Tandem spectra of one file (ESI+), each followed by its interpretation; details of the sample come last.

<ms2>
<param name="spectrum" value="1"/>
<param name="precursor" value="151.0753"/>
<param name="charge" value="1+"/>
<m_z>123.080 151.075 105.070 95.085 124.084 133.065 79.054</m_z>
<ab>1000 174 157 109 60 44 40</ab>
<ann>"" "C9H11O2+ (precursor)" "C8H9+ (loss of CH2O2)" "C7H11+ (loss of C2O2)" "" "C9H9O+ (loss of H2O)" "C6H7+ (loss of C3H4O2)"</ann>
</ms2>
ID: Ion formula C9H11O2+; adduct and structure open. Confidence 1.00. Observed at 2.1 min.

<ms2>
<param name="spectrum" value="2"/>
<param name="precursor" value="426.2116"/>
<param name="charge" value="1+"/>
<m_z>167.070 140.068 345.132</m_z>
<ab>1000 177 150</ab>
<ann>"C9H11O3+" "" ""</ann>
</ms2>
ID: Likely formula C21H28O8 ([M+NH4]+, ion C21H32NO8+). Confidence 0.95. Observed at 2.2 min.
Structure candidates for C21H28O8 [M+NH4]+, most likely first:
- 15% CCOC(c1cc(OC)c(O)c(OC)c1)C(CO)c1cc(OC)c(O)c(OC)c1
- 85% something else

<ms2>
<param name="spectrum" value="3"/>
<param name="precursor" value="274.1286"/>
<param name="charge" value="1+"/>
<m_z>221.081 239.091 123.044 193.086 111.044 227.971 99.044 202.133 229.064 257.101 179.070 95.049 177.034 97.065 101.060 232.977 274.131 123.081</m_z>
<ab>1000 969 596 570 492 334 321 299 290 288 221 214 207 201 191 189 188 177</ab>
<ann>"C12H13O4+ (loss of 2 H2O + NH3)" "C12H15O5+ (loss of H2O + NH3)" "C7H7O2+" "C11H13O3+ (loss of CH7NO3)" "C6H7O2+" "" "C5H7O2+" "" "" "" "C10H11O3+ (loss of C2H9NO3)" "C6H7O+" "" "C6H9O+" "C5H9O2+" "" "C12H20NO6+ (precursor)" ""</ann>
</ms2>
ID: Likely formula C12H16O6 ([M+NH4]+, ion C12H20NO6+). Confidence 0.94. Observed at 1.1 min.

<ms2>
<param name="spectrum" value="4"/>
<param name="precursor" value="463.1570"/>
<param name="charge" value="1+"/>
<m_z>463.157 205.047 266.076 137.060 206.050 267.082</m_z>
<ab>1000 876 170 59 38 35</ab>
<ann>"C21H28NaO10+ (precursor)" "C9H10NaO4+" "C11H15NaO6+•" "C8H9O2+" "" ""</ann>
</ms2>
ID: Likely formula C21H28O10 ([M+Na]+, ion C21H28NaO10+). Confidence 0.90. Observed at 1.8 min.
Structure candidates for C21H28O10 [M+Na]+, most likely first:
- 39% COc1cc(C(O)C(CO)Oc2c(OC)cc(C(O)C(O)CO)cc2OC)ccc1O
- 61% something else

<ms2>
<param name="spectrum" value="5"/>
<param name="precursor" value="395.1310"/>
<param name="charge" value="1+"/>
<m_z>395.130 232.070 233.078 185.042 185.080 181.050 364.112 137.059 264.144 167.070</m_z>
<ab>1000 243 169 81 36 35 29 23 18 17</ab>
<ann>"C17H24NaO9+ (precursor)" "C11H13NaO4+•" "C11H14NaO4+" "C6H10NaO5+" "" "" "C16H21NaO8+•" "" "" ""</ann>
</ms2>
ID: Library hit: Syringin; C17H24O9; [M+Na]+; COc1cc(C=CCO)cc(OC)c1OC1OC(CO)C(O)C(O)C1O. No standard was run, so an isomer is possible. Class: Organooxygen compounds. Observed at 2.0 min.

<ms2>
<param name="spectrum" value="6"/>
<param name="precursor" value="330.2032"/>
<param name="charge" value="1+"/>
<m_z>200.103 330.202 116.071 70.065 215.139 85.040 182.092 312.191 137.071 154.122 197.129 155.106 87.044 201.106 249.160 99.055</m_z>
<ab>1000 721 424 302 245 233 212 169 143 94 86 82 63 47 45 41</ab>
<ann>"C8H14N3O3+" "C15H28N3O5+ (precursor)" "C5H10NO2+" "C4H8N+" "C10H19N2O3+" "C3H5N2O+" "C8H12N3O2+" "C15H26N3O4+ (loss of H2O)" "C7H9N2O+" "C9H16NO+" "C10H17N2O2+" "C9H15O2+" "" "" "C14H21N2O2+ (loss of CH7NO3)" "C4H7N2O+"</ann>
</ms2>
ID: Ion formula C15H28N3O5+; adduct and structure open. Likely class: Carboxylic acids and derivatives. Confidence 0.98. Observed at 2.2 min.

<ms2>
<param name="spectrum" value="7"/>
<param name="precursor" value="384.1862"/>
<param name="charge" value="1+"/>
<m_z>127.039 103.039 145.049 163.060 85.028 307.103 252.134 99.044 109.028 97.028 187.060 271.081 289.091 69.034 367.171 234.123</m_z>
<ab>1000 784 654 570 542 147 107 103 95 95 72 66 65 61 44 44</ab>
<ann>"C6H7O3+" "C4H7O3+" "C6H9O4+" "C6H11O5+" "C4H5O2+" "C12H19O9+ (loss of C3H11NO)" "" "C5H7O2+" "C6H5O2+" "C5H5O2+" "C8H11O5+" "C12H15O7+" "C12H17O8+ (loss of C3H13NO2)" "C4H5O+" "" ""</ann>
</ms2>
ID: Likely formula C15H26O10 ([M+NH4]+, ion C15H30NO10+). Likely class: Saccharolipids. Confidence 1.00. Observed at 2.1 min.
Structure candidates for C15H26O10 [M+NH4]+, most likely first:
- 22% CC(C)OC1OC(COC(=O)CC(C)(O)CC(=O)O)C(O)C(O)C1O
- 13% CC(C)OC1OC(CO)C(OC(=O)CC(C)(O)CC(=O)O)C(O)C1O
- 65% something else

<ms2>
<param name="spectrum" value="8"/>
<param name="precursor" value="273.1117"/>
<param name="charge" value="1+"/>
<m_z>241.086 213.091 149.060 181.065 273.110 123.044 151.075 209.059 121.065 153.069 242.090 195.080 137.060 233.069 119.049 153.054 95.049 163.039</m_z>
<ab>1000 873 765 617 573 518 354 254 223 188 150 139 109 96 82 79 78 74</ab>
<ann>"C15H13O3+ (loss of CH4O)" "C14H13O2+ (loss of C2H4O2)" "C9H9O2+" "C13H9O+ (loss of C3H8O3)" "C16H17O4+ (precursor)" "C7H7O2+" "C9H11O2+" "C14H9O2+ (loss of C2H8O2)" "C8H9O+" "C12H9+" "" "C14H11O+ (loss of C2H6O3)" "C8H9O2+" "" "" "" "C6H7O+" "C9H7O3+"</ann>
</ms2>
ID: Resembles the [M+H]+ spectrum of Rhapontigenin (COc1ccc(C=Cc2cc(O)cc(O)c2)cc1O, m/z 259.0965); the precursor differs by +CH2. (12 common, 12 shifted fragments) Likely C16H16O4, observed as [M+H]+. The formula is firmer than the structure. Observed at 1.7 min.

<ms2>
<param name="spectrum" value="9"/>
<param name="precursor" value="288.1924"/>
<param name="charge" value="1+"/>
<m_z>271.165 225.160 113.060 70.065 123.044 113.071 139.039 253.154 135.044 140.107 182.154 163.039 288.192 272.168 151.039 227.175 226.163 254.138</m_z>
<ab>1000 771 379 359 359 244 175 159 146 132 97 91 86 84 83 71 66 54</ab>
<ann>"C13H23N2O4+ (loss of NH3)" "C12H21N2O2+ (loss of CH5NO2)" "C6H9O2+" "C4H8N+" "C7H7O2+" "C5H9N2O+" "C7H7O3+" "C13H21N2O3+ (loss of H2O + NH3)" "C8H7O2+" "C8H14NO+" "C11H20NO+" "" "C13H26N3O4+ (precursor)" "" "C8H7O3+" "C12H23N2O2+ (loss of CH3NO2)" "" ""</ann>
</ms2>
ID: Ion formula C13H26N3O4+; adduct and structure open. Likely class: Carboxylic acids and derivatives. Confidence 0.94. Observed at 1.6 min.

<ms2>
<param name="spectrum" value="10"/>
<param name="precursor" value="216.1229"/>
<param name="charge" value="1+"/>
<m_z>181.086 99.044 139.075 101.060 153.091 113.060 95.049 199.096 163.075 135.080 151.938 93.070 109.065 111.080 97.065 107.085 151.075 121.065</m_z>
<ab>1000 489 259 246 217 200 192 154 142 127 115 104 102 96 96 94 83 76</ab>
<ann>"C10H13O3+ (loss of H2O + NH3)" "C5H7O2+" "C8H11O2+ (loss of C2H7NO2)" "C5H9O2+" "C9H13O2+ (loss of CH5NO2)" "C6H9O2+" "C6H7O+" "C10H15O4+ (loss of NH3)" "C10H11O2+ (loss of 2 H2O + NH3)" "C9H11O+ (loss of CH7NO3)" "" "C7H9+" "C7H9O+" "C7H11O+" "C6H9O+" "C8H11+" "C9H11O2+ (loss of CH7NO2)" "C8H9O+ (loss of C2H9NO3)"</ann>
</ms2>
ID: Ion formula C10H18NO4+; adduct and structure open. Confidence 1.00. Observed at 1.1 min.

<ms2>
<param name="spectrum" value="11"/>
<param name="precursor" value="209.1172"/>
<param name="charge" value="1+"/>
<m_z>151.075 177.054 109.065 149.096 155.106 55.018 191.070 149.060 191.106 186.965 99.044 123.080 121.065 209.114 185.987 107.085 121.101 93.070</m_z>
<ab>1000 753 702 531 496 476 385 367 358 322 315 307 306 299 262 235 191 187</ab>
<ann>"C9H11O2+ (loss of C3H6O)" "" "C7H9O+" "C10H13O+ (loss of C2H4O2)" "C9H15O2+ (loss of C3H2O)" "C3H3O+" "" "C9H9O2+ (loss of C3H8O)" "C12H15O2+ (loss of H2O)" "" "C5H7O2+" "" "C8H9O+ (loss of C4H8O2)" "" "" "C8H11+" "C9H13+ (loss of C3H4O3)" "C7H9+"</ann>
</ms2>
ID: Ion formula C12H17O3+; adduct and structure open. Confidence 0.99. Observed at 1.2 min.

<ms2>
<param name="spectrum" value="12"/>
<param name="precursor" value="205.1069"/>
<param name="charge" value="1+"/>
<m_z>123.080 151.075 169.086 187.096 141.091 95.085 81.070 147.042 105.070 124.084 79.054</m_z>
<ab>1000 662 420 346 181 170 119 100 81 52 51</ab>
<ann>"" "C9H11O2+ (loss of 3 H2O)" "C9H13O3+ (loss of 2 H2O)" "C9H15O4+ (loss of H2O)" "C8H13O2+ (loss of CH2O2 + H2O)" "C7H11+" "C6H9+" "" "C8H9+" "" "C6H7+"</ann>
</ms2>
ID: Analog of Hydroxysebacic acid (O=C(O)CCCCCCC(O)CC(=O)O); mass difference -14.0157, -CH2. 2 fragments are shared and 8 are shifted. Formula C9H16O5, [M+H]+. The scaffold is a hypothesis. Observed at 1.3 min.

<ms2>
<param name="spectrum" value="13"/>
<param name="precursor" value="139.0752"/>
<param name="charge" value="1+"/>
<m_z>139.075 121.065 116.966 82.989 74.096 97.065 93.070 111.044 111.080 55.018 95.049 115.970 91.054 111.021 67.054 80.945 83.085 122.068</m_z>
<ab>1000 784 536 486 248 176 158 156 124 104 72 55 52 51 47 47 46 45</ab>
<ann>"C8H11O2+ (precursor)" "C8H9O+ (loss of H2O)" "" "" "" "C6H9O+ (loss of C2H2O)" "C7H9+ (loss of CH2O2)" "C6H7O2+ (loss of C2H4)" "C7H11O+ (loss of CO)" "C3H3O+ (loss of C5H8O)" "C6H7O+ (loss of C2H4O)" "" "C7H7+ (loss of CH4O2)" "" "C5H7+ (loss of C3H4O2)" "" "C6H11+ (loss of C2O2)" ""</ann>
</ms2>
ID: Ion formula C8H11O2+; adduct and structure open. Confidence 0.94. Observed at 1.6 min.

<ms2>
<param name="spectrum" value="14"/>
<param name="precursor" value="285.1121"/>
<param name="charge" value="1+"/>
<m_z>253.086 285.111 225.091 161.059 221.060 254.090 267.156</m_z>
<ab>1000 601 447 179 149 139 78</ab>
<ann>"C16H13O3+ (loss of CH4O)" "C17H17O4+ (precursor)" "C15H13O2+ (loss of C2H4O2)" "C10H9O2+" "C15H9O2+ (loss of C2H8O2)" "" ""</ann>
</ms2>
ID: Ion formula C17H17O4+; adduct and structure open. Confidence 1.00. Observed at 1.8 min.

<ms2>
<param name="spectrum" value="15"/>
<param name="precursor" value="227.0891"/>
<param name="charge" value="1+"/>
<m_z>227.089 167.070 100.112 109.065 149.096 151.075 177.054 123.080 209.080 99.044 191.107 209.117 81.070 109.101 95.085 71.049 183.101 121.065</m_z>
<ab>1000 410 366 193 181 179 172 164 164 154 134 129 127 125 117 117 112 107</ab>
<ann>"C9H16NaO5+ (precursor)" "C9H11O3+ (loss of H5NaO2)" "" "C7H9O+" "" "C9H11O2+ (loss of H5NaO3)" "" "" "" "C5H7O2+" "" "" "C6H9+" "C8H13+" "C7H11+" "C4H7O+" "" "C8H9O+"</ann>
</ms2>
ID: Ion formula C9H16NaO5+; adduct and structure open. Another ion of the same compound would help confirm this. Confidence 0.96. Observed at 1.4 min.

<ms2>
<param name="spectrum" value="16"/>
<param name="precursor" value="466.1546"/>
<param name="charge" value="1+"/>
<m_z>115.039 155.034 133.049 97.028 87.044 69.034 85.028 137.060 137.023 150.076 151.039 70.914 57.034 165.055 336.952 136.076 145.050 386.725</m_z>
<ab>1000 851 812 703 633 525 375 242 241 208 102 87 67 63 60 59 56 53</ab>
<ann>"C5H7O3+" "C7H7O4+" "C5H9O4+" "C5H5O2+" "C4H7O2+" "C4H5O+" "C4H5O2+" "C8H9O2+" "C7H5O3+" "C5H12NO4+" "C8H7O3+" "" "C3H5O+" "C9H9O3+" "" "" "C6H9O4+" ""</ann>
</ms2>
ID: Ion formula C18H28NO13+; adduct and structure open. Confidence 1.00. Observed at 0.8 min.

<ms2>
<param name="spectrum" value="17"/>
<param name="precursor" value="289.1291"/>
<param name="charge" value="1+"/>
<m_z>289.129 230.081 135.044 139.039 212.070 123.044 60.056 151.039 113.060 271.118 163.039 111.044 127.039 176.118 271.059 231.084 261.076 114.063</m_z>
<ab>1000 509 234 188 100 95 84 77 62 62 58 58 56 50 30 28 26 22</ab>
<ann>"C14H17N4O3+ (precursor)" "C13H12NO3+ (loss of CH5N3)" "C8H7O2+" "C7H7O3+" "C13H10NO2+ (loss of CH7N3O)" "C7H7O2+" "" "C8H7O3+" "C6H9O2+" "C14H15N4O2+ (loss of H2O)" "C9H7O3+" "C6H7O2+" "C6H7O3+" "C10H14N3+" "" "" "" ""</ann>
</ms2>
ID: Likely formula C14H16N4O3 ([M+H]+, ion C14H17N4O3+). Confidence 0.75. Observed at 0.7 min.

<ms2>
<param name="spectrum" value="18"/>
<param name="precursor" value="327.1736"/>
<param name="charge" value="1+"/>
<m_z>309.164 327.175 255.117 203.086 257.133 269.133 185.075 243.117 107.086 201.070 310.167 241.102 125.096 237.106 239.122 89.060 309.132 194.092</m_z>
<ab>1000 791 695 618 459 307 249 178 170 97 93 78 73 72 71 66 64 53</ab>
<ann>"C24H21+ (loss of H2O)" "C24H23O+ (precursor)" "C20H15+ (loss of C4H8O)" "C16H11+" "C20H17+ (loss of C4H6O)" "C21H17+ (loss of C3H6O)" "" "C19H15+ (loss of C5H8O)" "C8H11+" "C16H9+" "" "" "C8H13O+" "" "" "" "" ""</ann>
</ms2>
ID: Level 4: C24H23O+. Observed at 0.9 min.

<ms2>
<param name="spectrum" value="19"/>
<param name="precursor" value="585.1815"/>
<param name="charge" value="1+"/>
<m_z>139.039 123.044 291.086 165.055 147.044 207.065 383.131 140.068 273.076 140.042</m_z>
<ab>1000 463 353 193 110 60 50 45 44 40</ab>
<ann>"C7H7O3+" "C7H7O2+" "C15H15O6+" "C9H9O3+" "C9H7O2+" "C11H11O4+" "" "" "C15H13O5+" ""</ann>
</ms2>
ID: Likely formula C26H32O15 ([M+H]+, ion C26H33O15+). Likely class: Flavonoids. Confidence 0.98. Observed at 1.2 min.

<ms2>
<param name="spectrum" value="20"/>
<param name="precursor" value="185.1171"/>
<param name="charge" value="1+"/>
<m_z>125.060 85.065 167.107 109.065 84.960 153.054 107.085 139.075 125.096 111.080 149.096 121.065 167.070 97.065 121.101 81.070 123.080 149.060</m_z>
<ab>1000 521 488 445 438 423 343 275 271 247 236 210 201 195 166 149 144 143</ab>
<ann>"C7H9O2+ (loss of C3H8O)" "C5H9O+" "C10H15O2+ (loss of H2O)" "C7H9O+ (loss of C3H8O2)" "" "" "C8H11+ (loss of C2H6O3)" "C8H11O2+ (loss of C2H6O)" "C8H13O+ (loss of C2H4O2)" "C7H11O+ (loss of C3H6O2)" "C10H13O+ (loss of 2 H2O)" "C8H9O+ (loss of C2H8O2)" "" "C6H9O+ (loss of C4H8O2)" "C9H13+ (loss of CH2O2 + H2O)" "C6H9+" "" ""</ann>
</ms2>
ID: Likely formula C10H16O3 ([M+H]+, ion C10H17O3+). Confidence 0.83. Observed at 1.0 min.

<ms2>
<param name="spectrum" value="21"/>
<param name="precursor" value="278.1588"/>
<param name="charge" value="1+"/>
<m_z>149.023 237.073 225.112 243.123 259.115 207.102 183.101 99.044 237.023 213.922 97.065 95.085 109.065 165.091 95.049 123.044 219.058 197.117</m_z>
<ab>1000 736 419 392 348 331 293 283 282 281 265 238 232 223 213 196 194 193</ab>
<ann>"C8H5O3+" "" "C12H17O4+ (loss of 2 H2O + NH3)" "C12H19O5+ (loss of H2O + NH3)" "" "C12H15O3+ (loss of H9NO3)" "C10H15O3+ (loss of C2H9NO3)" "C5H7O2+" "" "" "C6H9O+" "C7H11+" "C7H9O+" "C10H13O2+" "C6H7O+" "C7H7O2+" "" "C11H17O3+ (loss of CH7NO3)"</ann>
</ms2>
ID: Likely formula C12H20O6 ([M+NH4]+, ion C12H24NO6+). Confidence 0.93. Observed at 0.8 min.

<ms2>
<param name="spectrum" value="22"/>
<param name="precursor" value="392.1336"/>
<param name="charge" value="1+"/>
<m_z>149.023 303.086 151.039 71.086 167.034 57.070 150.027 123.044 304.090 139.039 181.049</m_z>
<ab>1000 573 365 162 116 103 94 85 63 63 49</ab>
<ann>"C8H5O3+" "C16H15O6+ (loss of C3H7NO2)" "C8H7O3+" "C5H11+" "C8H7O4+" "C4H9+" "" "C7H7O2+" "" "C7H7O3+" "C9H9O4+"</ann>
</ms2>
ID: Ion formula C19H22NO8+; adduct and structure open. Confidence 0.96. Observed at 1.1 min.

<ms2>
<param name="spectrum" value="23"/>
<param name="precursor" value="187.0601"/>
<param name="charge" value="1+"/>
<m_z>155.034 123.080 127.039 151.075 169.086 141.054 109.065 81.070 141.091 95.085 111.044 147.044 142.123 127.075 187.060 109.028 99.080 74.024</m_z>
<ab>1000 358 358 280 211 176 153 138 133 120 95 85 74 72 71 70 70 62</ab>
<ann>"C7H7O4+ (loss of CH4O)" "" "C6H7O3+ (loss of C2H4O2)" "" "" "C7H9O3+ (loss of CH2O2)" "C7H9O+ (loss of CH2O4)" "C6H9+" "" "" "C6H7O2+ (loss of C2H4O3)" "" "" "" "C8H11O5+ (precursor)" "C6H5O2+ (loss of C2H6O3)" "C6H11O+ (loss of C2O4)" ""</ann>
</ms2>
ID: Likely formula C8H10O5 ([M+H]+, ion C8H11O5+). Confidence 0.81. Observed at 1.5 min.
Structure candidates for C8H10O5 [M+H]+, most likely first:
- 18% methyl 2-(3-methoxy-5-oxo-2H-furan-2-yl)acetate, COC(=O)CC1OC(=O)C=C1OC
- 82% something else

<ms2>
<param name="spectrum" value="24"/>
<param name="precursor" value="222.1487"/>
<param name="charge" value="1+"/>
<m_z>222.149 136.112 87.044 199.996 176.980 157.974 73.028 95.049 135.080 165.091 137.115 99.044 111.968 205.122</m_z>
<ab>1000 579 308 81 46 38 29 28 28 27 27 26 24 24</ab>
<ann>"C13H20NO2+ (precursor)" "C9H14N+ (loss of C4H6O2)" "C4H7O2+" "" "" "" "C3H5O2+" "C6H7O+" "C9H11O+ (loss of C4H9NO)" "C10H13O2+ (loss of C3H7N)" "" "C5H7O2+" "" "C13H17O2+ (loss of NH3)"</ann>
</ms2>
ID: Ion formula C13H20NO2+; adduct and structure open. Confidence 1.00. Observed at 1.9 min.

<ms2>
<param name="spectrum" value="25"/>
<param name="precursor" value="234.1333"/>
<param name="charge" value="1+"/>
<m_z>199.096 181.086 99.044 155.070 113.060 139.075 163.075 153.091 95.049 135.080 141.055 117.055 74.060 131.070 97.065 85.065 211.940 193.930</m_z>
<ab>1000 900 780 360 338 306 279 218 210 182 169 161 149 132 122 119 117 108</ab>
<ann>"C10H15O4+ (loss of H2O + NH3)" "C10H13O3+ (loss of 2 H2O + NH3)" "C5H7O2+" "C8H11O3+ (loss of C2H9NO2)" "C6H9O2+" "C8H11O2+ (loss of C2H9NO3)" "C10H11O2+ (loss of H9NO3)" "C9H13O2+ (loss of CH7NO3)" "C6H7O+" "C9H11O+ (loss of CH9NO4)" "C7H9O3+ (loss of C3H11NO2)" "C5H9O3+" "" "C6H11O3+" "C6H9O+" "C5H9O+" "" ""</ann>
</ms2>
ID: Likely formula C10H16O5 ([M+NH4]+, ion C10H20NO5+). Confidence 0.97. Observed at 0.6 min.

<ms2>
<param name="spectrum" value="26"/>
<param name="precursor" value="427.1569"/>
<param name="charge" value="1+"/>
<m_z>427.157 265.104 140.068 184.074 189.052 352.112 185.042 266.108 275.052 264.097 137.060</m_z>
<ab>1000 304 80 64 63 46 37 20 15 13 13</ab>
<ann>"C18H28NaO10+ (precursor)" "C12H18NaO5+" "" "C9H12O4+•" "C9H10NaO3+" "C15H21NaO8+•" "C6H10NaO5+" "" "" "" "C8H9O2+"</ann>
</ms2>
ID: Likely formula C18H28O10 ([M+Na]+, ion C18H28NaO10+). Likely class: Organooxygen compounds. Confidence 0.97. Observed at 1.1 min.

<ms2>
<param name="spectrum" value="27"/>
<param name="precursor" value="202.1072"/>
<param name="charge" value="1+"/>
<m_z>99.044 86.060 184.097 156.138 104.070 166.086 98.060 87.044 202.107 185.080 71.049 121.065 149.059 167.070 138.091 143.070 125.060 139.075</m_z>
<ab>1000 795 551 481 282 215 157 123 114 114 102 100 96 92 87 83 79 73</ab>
<ann>"C5H7O2+" "C4H8NO+" "C9H14NO3+ (loss of H2O)" "" "C4H10NO2+ (loss of C5H6O2)" "C9H12NO2+ (loss of 2 H2O)" "C5H8NO+" "C4H7O2+" "C9H16NO4+ (precursor)" "C9H13O4+ (loss of NH3)" "C4H7O+" "C8H9O+ (loss of CH7NO3)" "C9H9O2+ (loss of 2 H2O + NH3)" "C9H11O3+ (loss of H2O + NH3)" "C8H12NO+ (loss of CH2O2 + H2O)" "C7H11O3+ (loss of C2H5NO)" "C7H9O2+ (loss of C2H7NO2)" "C8H11O2+ (loss of CH5NO2)"</ann>
</ms2>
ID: Ion formula C9H16NO4+; adduct and structure open. Possibly formed in the source. Confidence 0.99. Observed at 0.7 min.

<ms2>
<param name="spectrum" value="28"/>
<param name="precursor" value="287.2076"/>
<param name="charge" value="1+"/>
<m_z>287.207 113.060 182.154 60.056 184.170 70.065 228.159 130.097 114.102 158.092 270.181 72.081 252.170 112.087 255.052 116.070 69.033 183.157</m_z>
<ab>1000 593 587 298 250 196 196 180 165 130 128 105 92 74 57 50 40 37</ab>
<ann>"C13H27N4O3+ (precursor)" "C6H9O2+" "C11H20NO+" "" "C11H22NO+" "C4H8N+" "C12H22NO3+ (loss of CH5N3)" "C5H12N3O+" "C5H12N3+" "C6H12N3O2+" "C13H24N3O3+ (loss of NH3)" "C4H10N+" "C13H22N3O2+ (loss of H2O + NH3)" "C5H10N3+" "" "C5H10NO2+" "C4H5O+" ""</ann>
</ms2>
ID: Likely formula C13H26N4O3 ([M+H]+, ion C13H27N4O3+). Likely class: Carboxylic acids and derivatives. Confidence 0.96. Observed at 1.0 min.

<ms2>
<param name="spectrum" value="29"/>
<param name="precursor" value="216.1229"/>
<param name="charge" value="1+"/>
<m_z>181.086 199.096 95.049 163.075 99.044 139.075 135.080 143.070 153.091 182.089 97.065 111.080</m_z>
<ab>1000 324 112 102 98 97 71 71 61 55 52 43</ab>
<ann>"C10H13O3+ (loss of H2O + NH3)" "C10H15O4+ (loss of NH3)" "C6H7O+" "C10H11O2+ (loss of 2 H2O + NH3)" "C5H7O2+" "C8H11O2+ (loss of C2H7NO2)" "C9H11O+ (loss of CH7NO3)" "C7H11O3+ (loss of C3H7NO)" "C9H13O2+ (loss of CH5NO2)" "" "C6H9O+" "C7H11O+"</ann>
</ms2>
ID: Ion formula C10H18NO4+; adduct and structure open. Confidence 1.00. Observed at 2.1 min.

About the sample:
Source given for the study: built environment
MS platform: Q Exactive
Run details: method: C18 positive ESI Q Exactive Plus; extract: 50% ethanol
Dataset: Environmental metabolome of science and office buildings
Keywords: built environment
